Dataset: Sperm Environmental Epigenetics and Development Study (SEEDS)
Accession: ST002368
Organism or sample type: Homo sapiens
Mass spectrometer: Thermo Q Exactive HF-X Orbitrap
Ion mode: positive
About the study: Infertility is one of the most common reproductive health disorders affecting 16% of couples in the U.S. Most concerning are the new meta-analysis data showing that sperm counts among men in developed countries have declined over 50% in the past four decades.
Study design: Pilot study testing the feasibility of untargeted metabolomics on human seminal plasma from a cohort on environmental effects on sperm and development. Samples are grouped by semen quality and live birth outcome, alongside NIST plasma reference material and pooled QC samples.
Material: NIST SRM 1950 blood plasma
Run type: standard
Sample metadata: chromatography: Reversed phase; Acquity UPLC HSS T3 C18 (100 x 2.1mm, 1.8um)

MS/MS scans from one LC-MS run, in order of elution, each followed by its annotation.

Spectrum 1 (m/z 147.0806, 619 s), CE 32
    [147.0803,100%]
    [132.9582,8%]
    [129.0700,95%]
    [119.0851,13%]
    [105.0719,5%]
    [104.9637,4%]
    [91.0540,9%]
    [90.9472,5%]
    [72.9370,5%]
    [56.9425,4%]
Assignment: Main product ions: 129.0700 C10H9+, 119.0851 C9H11+, 91.0540 C7H7+. C10H11O+; most likely C10H10O as [M+H]+. No structure assigned.

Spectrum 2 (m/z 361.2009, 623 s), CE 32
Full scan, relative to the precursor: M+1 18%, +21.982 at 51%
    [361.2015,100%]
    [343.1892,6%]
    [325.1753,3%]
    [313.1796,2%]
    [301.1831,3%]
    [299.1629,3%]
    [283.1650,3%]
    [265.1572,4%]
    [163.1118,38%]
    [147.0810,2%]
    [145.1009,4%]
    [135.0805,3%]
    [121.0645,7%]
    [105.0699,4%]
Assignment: Fragment formulas: 163.1118 C11H15O+, 121.0645 C8H9O+. C21H28O5, [M+H]+: Cortisone or an isomer (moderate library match). C12(C)CC(=O)C3C(CCC4=CC(=O)CCC43C)C1CCC2(O)C(=O)CO. (Lipids and lipid-like molecules > Steroids and steroid derivatives)

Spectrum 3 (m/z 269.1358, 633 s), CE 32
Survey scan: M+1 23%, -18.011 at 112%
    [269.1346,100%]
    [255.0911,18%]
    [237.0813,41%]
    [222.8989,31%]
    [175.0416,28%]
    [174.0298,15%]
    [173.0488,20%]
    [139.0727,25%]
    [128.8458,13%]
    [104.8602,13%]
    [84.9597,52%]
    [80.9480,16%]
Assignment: No confident match or formula.

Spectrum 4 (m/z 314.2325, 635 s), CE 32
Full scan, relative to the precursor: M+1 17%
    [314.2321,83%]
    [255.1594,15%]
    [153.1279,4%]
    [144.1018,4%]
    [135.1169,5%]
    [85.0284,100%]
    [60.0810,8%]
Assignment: Peaks explained: 255.1594 C14H23O4+, 153.1279 C10H17O+, 135.1169 C10H15+, 85.0284 C4H5O2+, 60.0810 C3H10N+. [M]+ of CAR 10:1, C17H32NO4; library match, given at the level the spectrum supports.

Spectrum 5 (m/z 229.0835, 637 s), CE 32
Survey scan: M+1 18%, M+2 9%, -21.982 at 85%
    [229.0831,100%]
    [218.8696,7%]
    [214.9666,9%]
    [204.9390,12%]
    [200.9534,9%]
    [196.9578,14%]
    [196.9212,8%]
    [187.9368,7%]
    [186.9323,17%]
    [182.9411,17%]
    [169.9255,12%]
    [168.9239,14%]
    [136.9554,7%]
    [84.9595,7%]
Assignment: No annotation.

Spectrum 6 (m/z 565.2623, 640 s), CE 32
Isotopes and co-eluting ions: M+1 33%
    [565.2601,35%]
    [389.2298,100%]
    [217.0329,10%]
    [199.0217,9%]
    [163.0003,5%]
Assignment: Main product ions: 389.2298 C21H34NaO5+, 217.0329 C6H10NaO7+. C27H42NaO11+; most likely C27H42O11 as [M+Na]+. No structure assigned.
Chance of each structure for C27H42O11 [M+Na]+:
- 0.45 Cortolone-3-glucuronide, CC12CC(OC3OC(C(=O)O)C(O)C(O)C3O)CCC1CCC1C2C(=O)CC2(C)C1CCC2(O)C(O)CO
- 0.15 CC12CCC(O)CC1CCC1C2C(O)CC2(C)C1CCC2(O)C(=O)COC1OC(C(=O)O)C(O)C(O)C1O
- 0.12 CC12CCC(OC3OC(C(=O)O)C(O)C(O)C3O)CC1CCC1C2C(O)CC2(C)C1CCC2(O)C(=O)CO
- 0.03 CC(=O)C1CCC2C3CCC4CC(O)(OC5OC(C(=O)O)C(O)C(O)C5O)C(O)(O)CC4(C)C3CCC12C
- 0.25 none of these

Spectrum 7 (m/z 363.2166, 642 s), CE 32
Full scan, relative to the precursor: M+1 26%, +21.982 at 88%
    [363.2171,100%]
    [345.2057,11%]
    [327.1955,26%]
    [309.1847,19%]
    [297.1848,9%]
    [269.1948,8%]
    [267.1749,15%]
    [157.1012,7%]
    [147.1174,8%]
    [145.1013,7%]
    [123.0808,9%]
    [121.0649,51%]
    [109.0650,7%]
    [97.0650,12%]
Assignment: Assigned ions: 345.2057 C21H29O4+, 327.1955 C21H27O3+, 309.1847 C21H25O2+, 267.1749 C19H23O+, 121.0649 C8H9O+, 97.0650 C6H9O+. Level 2: Hydrocortisone | C21H30O5 | [M+H]+ | CC12CCC(=O)C=C1CCC1C2C(O)CC2(C)C1CCC2(O)C(=O)CO

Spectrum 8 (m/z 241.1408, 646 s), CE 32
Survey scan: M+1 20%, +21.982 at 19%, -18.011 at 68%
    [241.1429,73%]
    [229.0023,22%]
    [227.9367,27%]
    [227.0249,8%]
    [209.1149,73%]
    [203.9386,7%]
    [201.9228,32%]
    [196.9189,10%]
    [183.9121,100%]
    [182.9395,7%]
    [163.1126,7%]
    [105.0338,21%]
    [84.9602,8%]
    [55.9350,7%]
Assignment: Unknown.

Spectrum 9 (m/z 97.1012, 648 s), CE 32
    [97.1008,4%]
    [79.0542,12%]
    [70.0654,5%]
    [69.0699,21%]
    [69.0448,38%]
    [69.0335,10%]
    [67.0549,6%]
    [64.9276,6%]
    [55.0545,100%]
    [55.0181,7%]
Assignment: Peaks explained: 69.0699 C5H9+, 55.0545 C4H7+. Composition C7H13+; not identified further.

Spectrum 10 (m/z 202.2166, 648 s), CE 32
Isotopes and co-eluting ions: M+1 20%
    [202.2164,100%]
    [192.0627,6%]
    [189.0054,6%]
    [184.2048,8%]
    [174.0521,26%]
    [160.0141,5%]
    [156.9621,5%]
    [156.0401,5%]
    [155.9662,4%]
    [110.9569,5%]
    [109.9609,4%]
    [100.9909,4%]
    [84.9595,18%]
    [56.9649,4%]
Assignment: No annotation.

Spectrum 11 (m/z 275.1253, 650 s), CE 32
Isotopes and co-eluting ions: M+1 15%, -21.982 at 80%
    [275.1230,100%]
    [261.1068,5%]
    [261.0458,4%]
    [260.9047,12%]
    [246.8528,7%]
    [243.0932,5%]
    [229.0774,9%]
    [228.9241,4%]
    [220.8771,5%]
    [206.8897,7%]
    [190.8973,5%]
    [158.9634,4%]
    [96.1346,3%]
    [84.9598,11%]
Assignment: No annotation.

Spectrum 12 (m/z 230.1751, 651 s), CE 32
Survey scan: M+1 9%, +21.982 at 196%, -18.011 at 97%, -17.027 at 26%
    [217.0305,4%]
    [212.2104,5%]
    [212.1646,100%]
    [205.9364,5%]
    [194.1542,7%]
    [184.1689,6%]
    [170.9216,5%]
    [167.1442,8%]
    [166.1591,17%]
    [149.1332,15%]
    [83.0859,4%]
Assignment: Assigned ions: 212.1646 C12H22NO2+, 194.1542 C12H20NO+, 184.1689 C11H22NO+, 166.1591 C11H20N+, 149.1332 C11H17+, 83.0859 C6H11+. C12H24NO3+; most likely C12H23NO3 as [M+H]+. No structure assigned.
Chance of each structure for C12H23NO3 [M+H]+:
- 0.21 12-amino-12-oxododecanoic acid, NC(=O)CCCCCCCCCCC(=O)O (in silico)
- 0.79 none of these

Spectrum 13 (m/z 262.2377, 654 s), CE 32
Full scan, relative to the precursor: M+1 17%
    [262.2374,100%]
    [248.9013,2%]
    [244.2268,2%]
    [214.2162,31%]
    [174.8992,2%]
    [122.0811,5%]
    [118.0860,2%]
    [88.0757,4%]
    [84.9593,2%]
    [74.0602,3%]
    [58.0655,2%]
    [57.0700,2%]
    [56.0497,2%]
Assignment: Fragments: 214.2162 C13H28NO+, 122.0811 C4H12NO3+, 88.0757 C4H10NO+, 74.0602 C3H8NO+. Composition C14H32NO3+; not identified further.

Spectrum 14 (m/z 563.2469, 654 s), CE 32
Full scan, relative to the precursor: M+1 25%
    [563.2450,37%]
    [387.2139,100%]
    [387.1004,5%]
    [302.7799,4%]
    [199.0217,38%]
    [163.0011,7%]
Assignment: Fragment formulas: 387.2139 C21H32NaO5+, 199.0217 C6H8NaO6+. C27H40NaO11+; most likely C27H40O11 as [M+Na]+. No structure assigned.
Chance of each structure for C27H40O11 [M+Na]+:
- 0.16 Tetrahydroaldosterone-3-glucuronide, CC12CCC(OC3OC(C(=O)O)C(O)C(O)C3O)CC1CCC1C2C2CC3(C(O)O2)C(C(=O)CO)CCC13
- 0.12 CC12CCC(O)CC1CCC1C2C(=O)CC2(C)C1CCC2(O)C(=O)COC1OC(C(=O)O)C(O)C(O)C1O
- 0.72 none of these

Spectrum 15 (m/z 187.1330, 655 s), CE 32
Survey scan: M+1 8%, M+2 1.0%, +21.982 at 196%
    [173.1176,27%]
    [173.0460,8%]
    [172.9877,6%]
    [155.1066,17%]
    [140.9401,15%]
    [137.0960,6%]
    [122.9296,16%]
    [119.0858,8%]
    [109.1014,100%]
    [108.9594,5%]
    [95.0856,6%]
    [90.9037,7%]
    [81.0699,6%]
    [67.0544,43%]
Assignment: Peaks explained: 173.1176 C9H17O3+, 155.1066 C9H15O2+, 119.0858 C9H11+, 109.1014 C8H13+, 81.0699 C6H9+, 67.0544 C5H7+. C10H19O3+; most likely C10H18O3 as [M+H]+. No structure assigned.
Chance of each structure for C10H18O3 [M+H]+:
- 0.18 Methyl 9-oxononanoate, COC(=O)CCCCCCCC=O
- 0.07 methyl 8-oxononanoate, COC(=O)CCCCCCC(C)=O
- 0.75 none of these

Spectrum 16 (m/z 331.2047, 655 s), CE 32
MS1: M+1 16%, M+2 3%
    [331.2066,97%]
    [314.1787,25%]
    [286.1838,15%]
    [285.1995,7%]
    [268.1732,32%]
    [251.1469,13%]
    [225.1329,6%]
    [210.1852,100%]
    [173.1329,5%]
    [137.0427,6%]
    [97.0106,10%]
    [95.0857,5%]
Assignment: Fragments: 268.1732 C15H26NOS+, 210.1852 C13H24NO+. Composition C16H31N2O3S+; not identified further. Class: Carboxylic acids and derivatives.

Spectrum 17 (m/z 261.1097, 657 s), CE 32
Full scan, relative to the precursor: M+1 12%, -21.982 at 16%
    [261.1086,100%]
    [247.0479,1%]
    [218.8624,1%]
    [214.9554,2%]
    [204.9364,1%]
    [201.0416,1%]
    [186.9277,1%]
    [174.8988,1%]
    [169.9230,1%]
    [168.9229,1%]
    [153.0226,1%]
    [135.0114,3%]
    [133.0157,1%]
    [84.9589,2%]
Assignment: Unassigned.

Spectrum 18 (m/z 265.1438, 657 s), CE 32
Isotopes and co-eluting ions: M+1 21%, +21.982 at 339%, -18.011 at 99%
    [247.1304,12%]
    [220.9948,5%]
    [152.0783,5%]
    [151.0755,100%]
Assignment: [M+H]+, C15H20O4, Cc1c(O)cc2c(c1C)OC(C)(CCC(=O)O)CC2, Gamma-CEHC [level 2]

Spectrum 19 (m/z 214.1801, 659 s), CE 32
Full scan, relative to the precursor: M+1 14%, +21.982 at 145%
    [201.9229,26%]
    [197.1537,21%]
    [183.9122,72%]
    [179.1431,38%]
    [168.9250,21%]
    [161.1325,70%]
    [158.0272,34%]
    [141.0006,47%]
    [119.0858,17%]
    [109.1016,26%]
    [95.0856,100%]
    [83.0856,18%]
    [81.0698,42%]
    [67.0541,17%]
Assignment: Fragments: 179.1431 C12H19O+, 161.1325 C12H17+, 95.0856 C7H11+, 81.0698 C6H9+. Composition C12H24NO2+; not identified further.

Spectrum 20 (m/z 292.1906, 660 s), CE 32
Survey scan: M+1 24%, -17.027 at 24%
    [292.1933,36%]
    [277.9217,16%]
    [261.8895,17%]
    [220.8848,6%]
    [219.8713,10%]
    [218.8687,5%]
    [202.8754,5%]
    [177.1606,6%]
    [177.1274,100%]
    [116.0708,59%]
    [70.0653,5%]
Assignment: Composition C17H26NO3+; not identified further. This ion alone may not settle the call.

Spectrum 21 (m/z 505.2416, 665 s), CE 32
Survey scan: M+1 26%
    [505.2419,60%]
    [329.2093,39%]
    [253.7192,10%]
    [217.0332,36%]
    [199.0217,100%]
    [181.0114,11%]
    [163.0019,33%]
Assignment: Assigned ions: 329.2093 C19H30NaO3+, 199.0217 C6H8NaO6+, 181.0114 C6H6NaO5+. C25H38NaO9+; most likely C25H38O9 as [M+Na]+. No structure assigned.
Chance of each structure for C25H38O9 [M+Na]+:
- 0.16 11-beta-hydroxyandrosterone-3-glucuronide, CC12CC(O)C3C(CCC4CC(OC5OC(C(=O)O)C(O)C(O)C5O)CCC43C)C1CCC2=O
- 0.84 none of these

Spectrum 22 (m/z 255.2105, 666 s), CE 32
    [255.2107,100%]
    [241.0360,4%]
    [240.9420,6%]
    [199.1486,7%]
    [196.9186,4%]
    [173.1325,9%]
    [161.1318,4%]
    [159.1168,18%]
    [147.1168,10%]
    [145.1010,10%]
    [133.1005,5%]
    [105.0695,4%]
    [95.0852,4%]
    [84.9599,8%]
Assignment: Peaks explained: 199.1486 C15H19+, 173.1325 C13H17+, 159.1168 C12H15+, 147.1168 C11H15+, 145.1010 C11H13+, 133.1005 C10H13+. Composition C19H27+; not identified further.

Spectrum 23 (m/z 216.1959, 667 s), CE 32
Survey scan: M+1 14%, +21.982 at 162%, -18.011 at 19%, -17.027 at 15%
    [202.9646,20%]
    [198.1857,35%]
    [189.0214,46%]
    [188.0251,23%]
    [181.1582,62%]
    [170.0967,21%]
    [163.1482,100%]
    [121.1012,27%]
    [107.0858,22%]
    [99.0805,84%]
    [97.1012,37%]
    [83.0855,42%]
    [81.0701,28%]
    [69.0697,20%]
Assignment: Composition C12H26NO2+; not identified further.
Chance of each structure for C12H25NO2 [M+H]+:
- 0.15 12-hydroxydodecanamide, NC(=O)CCCCCCCCCCCO
- 0.07 3-hydroxydodecanamide, CCCCCCCCCC(O)CC(N)=O
- 0.78 none of these

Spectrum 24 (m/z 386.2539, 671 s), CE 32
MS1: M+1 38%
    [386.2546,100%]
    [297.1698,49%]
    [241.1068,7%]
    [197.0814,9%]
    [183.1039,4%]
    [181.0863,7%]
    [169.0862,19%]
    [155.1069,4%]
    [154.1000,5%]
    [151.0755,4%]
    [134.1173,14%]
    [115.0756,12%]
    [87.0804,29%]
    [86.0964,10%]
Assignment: Fragments: 297.1698 C16H25O5+, 169.0862 C9H13O3+, 134.1173 C6H16NO2+, 87.0804 C5H11O+. Ion formula probably C20H36NO6+.

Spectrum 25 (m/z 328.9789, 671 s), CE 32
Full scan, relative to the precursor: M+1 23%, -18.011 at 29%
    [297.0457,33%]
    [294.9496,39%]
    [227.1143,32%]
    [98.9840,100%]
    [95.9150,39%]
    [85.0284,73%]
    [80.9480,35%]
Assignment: Unassigned.

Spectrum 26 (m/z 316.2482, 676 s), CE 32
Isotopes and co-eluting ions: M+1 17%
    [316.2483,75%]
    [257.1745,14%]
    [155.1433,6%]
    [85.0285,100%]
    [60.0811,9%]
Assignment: Neutral losses: C3H9N (trimethylamine) to 257.1745. Diagnostic: 85.0285 acylcarnitine marker, 60.0811 protonated trimethylamine. Lipid CAR 10:0 (C17H33NO4, [M+H]+), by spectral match. The spectrum gives chain length, not branching or attachment site. (acylcarnitine)

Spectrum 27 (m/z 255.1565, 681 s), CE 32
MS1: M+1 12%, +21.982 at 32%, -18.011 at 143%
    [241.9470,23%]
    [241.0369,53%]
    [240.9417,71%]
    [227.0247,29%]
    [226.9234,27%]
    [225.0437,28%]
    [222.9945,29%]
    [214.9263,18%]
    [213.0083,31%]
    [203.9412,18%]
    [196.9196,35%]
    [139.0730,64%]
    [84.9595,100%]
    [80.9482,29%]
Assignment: No confident match or formula.

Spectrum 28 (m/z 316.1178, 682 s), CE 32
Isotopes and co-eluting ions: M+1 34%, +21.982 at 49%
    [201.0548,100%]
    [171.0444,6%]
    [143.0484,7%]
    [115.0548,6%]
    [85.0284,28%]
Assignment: Fragments: 201.0548 C12H9O3+, 171.0444 C11H7O2+, 143.0484 C10H7O+, 85.0284 C4H5O2+. Composition C17H18NO5+; not identified further.

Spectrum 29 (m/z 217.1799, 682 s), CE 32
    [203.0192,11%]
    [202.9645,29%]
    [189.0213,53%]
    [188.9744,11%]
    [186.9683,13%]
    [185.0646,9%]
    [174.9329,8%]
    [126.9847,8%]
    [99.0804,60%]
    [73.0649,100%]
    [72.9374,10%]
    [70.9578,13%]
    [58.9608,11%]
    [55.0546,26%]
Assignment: Assigned ions: 99.0804 C6H11O+, 73.0649 C4H9O+, 55.0546 C4H7+. C12H25O3+; most likely C12H24O3 as [M+H]+. No structure assigned.

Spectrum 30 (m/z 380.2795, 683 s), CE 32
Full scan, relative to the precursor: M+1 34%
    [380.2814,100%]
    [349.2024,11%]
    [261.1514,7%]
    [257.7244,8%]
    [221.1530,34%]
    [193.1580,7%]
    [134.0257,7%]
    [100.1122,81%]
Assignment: Fragment formulas: 221.1530 C14H21O2+, 193.1580 C13H21O+, 100.1122 C6H14N+. Composition C22H38NO4+; not identified further.
